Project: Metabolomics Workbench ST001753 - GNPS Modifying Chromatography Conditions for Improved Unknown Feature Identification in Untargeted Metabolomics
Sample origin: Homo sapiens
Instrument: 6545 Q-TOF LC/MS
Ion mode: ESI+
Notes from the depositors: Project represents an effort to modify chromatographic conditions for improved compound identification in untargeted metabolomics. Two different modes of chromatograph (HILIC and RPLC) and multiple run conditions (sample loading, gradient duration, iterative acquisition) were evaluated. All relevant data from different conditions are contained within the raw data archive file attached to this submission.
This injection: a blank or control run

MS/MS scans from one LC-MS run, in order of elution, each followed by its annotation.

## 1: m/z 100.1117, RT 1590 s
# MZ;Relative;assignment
55.0552;100;C4H7+
44.0486;68;C2H6N+
100.1124;16;C6H14N+ (precursor)
72.0870;6;
Call: Ion C6H14N+, likely [M+H]+ of C6H13N; structure open.
Ranked candidates for C6H13N [M+H]+: Hexamethyleneimine, C1CCCNCC1, p=32% | 1,2-dimethylcyclobutan-1-amine, CC1CCC1(C)N, p=7% | none of these, p=61%

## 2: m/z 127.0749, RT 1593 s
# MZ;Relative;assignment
81.0702;100;C6H9+
79.0536;27;C6H7+
43.0548;23;C3H7+
53.0391;17;C4H5+
41.0395;16;C3H5+
57.0693;11;C4H9+
57.0551;9;
67.0560;7;
99.0819;5;
55.0543;4;C4H7+
Call: Composition C7H11O2+; not identified further.

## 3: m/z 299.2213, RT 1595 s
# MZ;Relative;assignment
81.0692;100;C6H9+
109.0644;42;C7H9O+
71.0850;39;C5H11+
57.0702;22;C4H9+
155.0686;19;
43.0554;14;C3H7+
67.0551;9;C5H7+
127.0760;9;C7H11O2+
195.0978;6;
45.0348;5;
Call: Ion C17H31O4+, likely [M+H]+ of C17H30O4; structure open.
Ranked candidates for C17H30O4 [M+H]+: 2-(7-methyloctoxycarbonyl)cyclohexane-1-carboxylic acid, CC(C)CCCCCCOC(=O)C1CCCCC1C(=O)O (in silico), p=7% | Mono-isononyl-cyclohexane-1,2-dicarboxylate, CCCCC(C)CCCOC(=O)C1CCCCC1C(=O)O, p=5% | none of these, p=88%

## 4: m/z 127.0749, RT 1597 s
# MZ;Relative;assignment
81.0704;100;C6H9+
79.0543;17;C6H7+
55.0547;13;C4H7+
57.0708;13;C4H9+
109.0650;13;C7H9O+
53.0401;8;
85.0521;5;
127.0728;4;
43.0558;3;
Call: Composition C7H11O2+; not identified further.

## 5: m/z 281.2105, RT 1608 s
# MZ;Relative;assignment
57.0708;100;C4H9+
81.0702;81;C6H9+
71.0861;68;C5H11+
43.0547;54;C3H7+
85.1008;38;C6H13+
109.0648;14;C7H9O+
127.0750;14;C7H11O2+
155.0697;8;C8H11O3+
79.0544;4;
69.0655;3;
Call: Composition C17H29O3+; not identified further.

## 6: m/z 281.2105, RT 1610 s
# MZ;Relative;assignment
57.0707;100;C4H9+
81.0704;86;C6H9+
71.0859;67;C5H11+
43.0550;66;C3H7+
109.0653;24;C7H9O+
85.1018;17;C6H13+
127.0762;16;C7H11O2+
155.0511;4;
99.0809;4;
53.0394;2;
Call: Composition C17H29O3+; not identified further.

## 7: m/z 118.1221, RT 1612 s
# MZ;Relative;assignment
58.0660;100;C3H8N+
59.0737;72;
72.0817;41;C4H10N+
44.0504;36;C2H6N+
100.1120;15;C6H14N+
45.0342;12;C2H5O+
118.1211;9;
46.0662;7;C2H8N+
102.0568;4;
74.0941;3;
Call: [M+H]+ of C6H15NO. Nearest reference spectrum N,N-Diethylethanolamine, CCN(CC)CCO; the fit is partial, so an isomer is as likely. Class: Organic nitrogen compounds / Organonitrogen compounds.

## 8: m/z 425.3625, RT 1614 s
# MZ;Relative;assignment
71.0857;100;C5H11+
155.0698;86;C8H11O3+
57.0703;54;C4H9+
85.1011;54;C6H13+
127.0750;17;C7H11O2+
109.0646;16;C7H9O+
81.0700;15;C6H9+
43.0546;5;
127.1481;4;C9H19+
Call: [M+H]+ of DINCH (C26H48O4); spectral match. CC(C)CCCCCCOC(=O)C1CCCCC1C(=O)OCCCCCCC(C)C

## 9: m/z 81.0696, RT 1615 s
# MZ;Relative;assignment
53.0390;100;C4H5+
41.0390;59;C3H5+
79.0540;57;
66.0462;13;
81.0690;12;C6H9+ (precursor)
77.0371;11;
62.9624;8;
55.0536;6;C4H7+
51.0236;5;C4H3+
Call: Tentative composition C6H9+.

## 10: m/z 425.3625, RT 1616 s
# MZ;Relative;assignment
71.0866;100;C5H11+
155.0710;82;C8H11O3+
85.1021;58;C6H13+
57.0712;49;
127.0760;17;C7H11O2+
81.0709;15;C6H9+
109.0656;14;C7H9O+
43.0553;8;
127.1485;3;C9H19+
Call: [M+H]+ of DINCH (C26H48O4); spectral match. CC(C)CCCCCCOC(=O)C1CCCCC1C(=O)OCCCCCCC(C)C

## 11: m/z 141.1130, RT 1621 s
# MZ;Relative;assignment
42.0343;100;C2H4N+
112.0872;35;C5H10N3+
85.0767;16;C4H9N2+
44.0501;10;C2H6N+
58.0659;10;C3H8N+
141.1145;7;C6H13N4+ (precursor)
98.0699;3;
71.0606;3;C3H7N2+
42.0643;2;
Call: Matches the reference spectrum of Methenamine. Formula C6H12N4, ion [M+H]+, structure C1N2CN3CN1CN(C2)C3. No standard was run, so an isomer is possible. Class: Triazinanes.

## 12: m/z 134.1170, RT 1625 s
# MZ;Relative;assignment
86.0969;100;C5H12N+
64.9287;41;
58.0651;13;C3H8N+
44.0508;11;
Call: Ion C6H16NO2+, likely [M+H]+ of C6H15NO2; structure open.

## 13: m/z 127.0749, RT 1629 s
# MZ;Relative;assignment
81.0690;100;C6H9+
79.0534;39;C6H7+
43.0539;35;C3H7+
41.0383;19;C3H5+
57.0706;11;C4H9+
67.0527;8;
43.0172;7;C2H3O+
99.0784;6;
Call: Composition C7H11O2+; not identified further.

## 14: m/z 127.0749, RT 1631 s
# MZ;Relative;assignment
81.0695;100;C6H9+
43.0554;41;C3H7+
79.0546;12;C6H7+
57.0715;7;
41.0380;5;C3H5+
55.0540;4;C4H7+
67.0560;4;
54.0424;4;
127.0748;3;C7H11O2+ (precursor)
43.0179;3;
Call: Composition C7H11O2+; not identified further.

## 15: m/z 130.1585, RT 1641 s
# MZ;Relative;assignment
41.0392;100;C3H5+
57.0691;35;C4H9+
46.0651;35;C2H8N+
88.0708;15;
88.0887;3;
Call: Composition C8H20N+; not identified further. Likely class: Organonitrogen compounds.

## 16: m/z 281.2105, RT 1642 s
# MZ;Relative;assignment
81.0691;100;C6H9+
71.0854;100;C5H11+
57.0698;97;C4H9+
43.0543;73;C3H7+
109.0635;51;
85.1004;38;C6H13+
127.0738;19;
155.0705;16;C8H11O3+
41.0386;7;C3H5+
79.0524;4;
Call: Composition C17H29O3+; not identified further.

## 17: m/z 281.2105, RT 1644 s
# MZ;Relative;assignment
71.0861;100;C5H11+
81.0704;95;C6H9+
43.0549;88;C3H7+
57.0703;81;C4H9+
85.1017;56;C6H13+
127.0759;26;C7H11O2+
109.0644;23;C7H9O+
41.0372;10;
155.0715;4;C8H11O3+
265.0183;2;
Call: Composition C17H29O3+; not identified further.

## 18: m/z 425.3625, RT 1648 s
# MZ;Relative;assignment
71.0860;100;C5H11+
155.0706;87;C8H11O3+
85.1014;49;C6H13+
57.0705;48;C4H9+
127.0758;18;C7H11O2+
109.0651;15;C7H9O+
81.0702;14;C6H9+
43.0547;9;
127.1484;4;C9H19+
Call: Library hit: DINCH; C26H48O4; [M+H]+; CC(C)CCCCCCOC(=O)C1CCCCC1C(=O)OCCCCCCC(C)C.

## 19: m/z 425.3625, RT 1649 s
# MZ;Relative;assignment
71.0860;100;C5H11+
155.0707;83;C8H11O3+
57.0705;54;C4H9+
85.1015;53;C6H13+
127.0757;18;C7H11O2+
109.0650;15;C7H9O+
81.0704;14;C6H9+
43.0549;9;
127.1485;3;C9H19+
Call: Level 2: DINCH | C26H48O4 | [M+H]+ | CC(C)CCCCCCOC(=O)C1CCCCC1C(=O)OCCCCCCC(C)C Stereochemistry is not determined.

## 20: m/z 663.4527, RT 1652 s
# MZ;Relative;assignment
607.3929;100;C38H56O4P+
663.4523;83;C42H64O4P+ (precursor)
551.3286;81;C34H48O4P+
495.2654;38;C30H40O4P+
607.5168;17;
310.2882;10;
439.2057;10;C26H32O4P+
383.1426;10;C22H24O4P+
647.0876;9;
341.1788;7;
Call: Tris(2,4-di-tert-butylphenyl)phosphate, CC(C)(C)c1ccc(OP(=O)(Oc2ccc(C(C)(C)C)cc2C(C)(C)C)Oc2ccc(C(C)(C)C)cc2C(C)(C)C)c(C(C)(C)C)c1; C42H63O4P, [M+H]+. No standard was run. Likely class: Organic phosphoric acids and derivatives.
Ranked candidates for C42H63O4P [M+H]+: Tris(2,4-di-tert-butylphenyl)phosphate, CC(C)(C)c1ccc(OP(=O)(Oc2ccc(C(C)(C)C)cc2C(C)(C)C)Oc2ccc(C(C)(C)C)cc2C(C)(C)C)c(C(C)(C)C)c1, p=90% | none of these, p=10%

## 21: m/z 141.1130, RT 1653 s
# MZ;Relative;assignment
42.0341;100;C2H4N+
112.0867;56;C5H10N3+
85.0746;31;
44.0494;27;C2H6N+
71.0602;16;C3H7N2+
58.0654;13;C3H8N+
98.0699;10;
69.0686;9;
141.1125;7;C6H13N4+ (precursor)
67.9351;6;
Call: Neutral formula C6H12N4 ([M+H]+); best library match Methenamine, SMILES C1N2CN3CN1CN(C2)C3. Belongs to Organoheterocyclic compounds > Triazinanes.

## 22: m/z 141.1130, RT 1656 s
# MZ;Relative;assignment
42.0344;100;C2H4N+
85.0760;52;C4H9N2+
44.0499;40;C2H6N+
112.0867;23;C5H10N3+
58.0656;21;C3H8N+
141.1147;18;C6H13N4+ (precursor)
71.0608;13;C3H7N2+
98.0707;12;C4H8N3+
79.0535;5;
67.9347;2;
Call: Level 2: Methenamine | C6H12N4 | [M+H]+ | C1N2CN3CN1CN(C2)C3 No standard was run, so an isomer is possible. Compound class: Triazinanes.

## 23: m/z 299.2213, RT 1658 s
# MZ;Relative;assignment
109.0646;100;C7H9O+
81.0694;92;C6H9+
127.0760;57;C7H11O2+
71.0862;56;C5H11+
155.0707;50;C8H11O3+
67.0535;39;C5H7+
268.2621;37;
263.2021;35;C17H27O2+
43.0551;34;C3H7+
127.0949;29;
Call: Ion C17H31O4+, likely [M+H]+ of C17H30O4; structure open.
Ranked candidates for C17H30O4 [M+H]+: 2-(7-methyloctoxycarbonyl)cyclohexane-1-carboxylic acid, CC(C)CCCCCCOC(=O)C1CCCCC1C(=O)O (in silico), p=7% | Mono-isononyl-cyclohexane-1,2-dicarboxylate, CCCCC(C)CCCOC(=O)C1CCCCC1C(=O)O, p=5% | none of these, p=88%

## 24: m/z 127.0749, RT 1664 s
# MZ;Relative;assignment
81.0702;100;C6H9+
43.0544;38;C3H7+
79.0535;21;C6H7+
41.0396;15;C3H5+
67.0553;12;C5H7+
110.0427;10;
43.0191;10;
53.0390;6;C4H5+
45.0356;6;
70.0284;4;
Call: Composition C7H11O2+; not identified further.

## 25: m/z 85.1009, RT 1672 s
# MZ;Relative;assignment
41.0393;100;C3H5+
43.0549;53;C3H7+
68.0376;23;
Call: Composition C6H13+; not identified further.

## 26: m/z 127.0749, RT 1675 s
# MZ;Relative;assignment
81.0710;100;C6H9+
79.0553;34;C6H7+
43.0552;22;C3H7+
57.0709;11;C4H9+
41.0392;9;C3H5+
67.0545;8;C5H7+
47.0137;7;CH3O2+
43.0189;6;C2H3O+
53.0364;4;
56.0513;4;
Call: Composition C7H11O2+; not identified further.

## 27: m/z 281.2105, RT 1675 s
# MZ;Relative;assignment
71.0863;100;C5H11+
57.0708;85;C4H9+
81.0708;70;C6H9+
43.0552;68;C3H7+
85.1019;40;C6H13+
109.0646;14;C7H9O+
155.0703;9;C8H11O3+
124.0745;4;
83.0866;4;C6H11+
264.1322;3;
Call: Composition C17H29O3+; not identified further.

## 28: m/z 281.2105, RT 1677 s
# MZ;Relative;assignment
71.0857;100;C5H11+
57.0704;81;C4H9+
43.0547;70;C3H7+
81.0693;60;C6H9+
85.1013;37;C6H13+
109.0656;12;C7H9O+
127.0746;11;C7H11O2+
155.0715;6;C8H11O3+
67.0541;4;C5H7+
41.0390;3;
Call: Composition C17H29O3+; not identified further.

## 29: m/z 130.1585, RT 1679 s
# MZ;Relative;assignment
74.0960;100;C4H12N+
57.0693;91;C4H9+
41.0378;80;C3H5+
98.0484;10;
Call: Composition C8H20N+; not identified further. Likely class: Organonitrogen compounds.

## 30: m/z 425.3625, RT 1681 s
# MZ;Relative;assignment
71.0859;100;C5H11+
155.0703;86;C8H11O3+
57.0705;55;C4H9+
85.1013;50;C6H13+
127.0753;19;C7H11O2+
109.0649;15;C7H9O+
81.0703;14;C6H9+
43.0547;7;
127.1480;4;C9H19+
Call: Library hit: DINCH; C26H48O4; [M+H]+; C(=O)(OCCCCCCC(C)C)C1CCCCC1C(=O)OCCCCCCC(C)C.
